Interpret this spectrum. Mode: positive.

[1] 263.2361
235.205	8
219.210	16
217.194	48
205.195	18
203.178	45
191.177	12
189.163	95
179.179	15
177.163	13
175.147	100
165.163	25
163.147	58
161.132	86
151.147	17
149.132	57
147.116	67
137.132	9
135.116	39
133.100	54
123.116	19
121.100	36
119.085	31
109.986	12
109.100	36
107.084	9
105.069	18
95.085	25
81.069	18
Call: The ion is C18H31O+. Retention time: 3.1 min.
Peak assignments: 235.205 = C16H27O+ (loss of C2H4) | 219.210 = C16H27+ (loss of C2H4O) | 217.194 = C16H25+ (loss of C2H6O) | 205.195 = C15H25+ (loss of C3H6O) | 203.178 = C15H23+ (loss of C3H8O) | 189.163 = C14H21+ (loss of C4H10O) | 179.179 = C13H23+ (loss of C5H8O) | 177.163 = C13H21+ (loss of C5H10O) | 175.147 = C13H19+ (loss of C5H12O) | 165.163 = C12H21+ (loss of C6H10O) | 163.147 = C12H19+ | 161.132 = C12H17+ | 151.147 = C11H19+ | 149.132 = C11H17+ | 147.116 = C11H15+ | 137.132 = C10H17+ | 135.116 = C10H15+ | 133.100 = C10H13+ | 123.116 = C9H15+ | 121.100 = C9H13+ | 119.085 = C9H11+ | 109.100 = C8H13+ | 107.084 = C8H11+ | 105.069 = C8H9+ | 95.085 = C7H11+ | 81.069 = C6H9+

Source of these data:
Organism: Schizosaccharomyces pombe
Instrument: LTQ Orbitrap Classic (Thermo Scientific)
Run details: material: cell extract
Dataset: MetaboLights MTBLS316 - GNPS Specific biomarkers for stochastic division patterns and starvation-induced quiescence under limited glucose levels in fission yeast
Tags: Schizosaccharomyces pombe
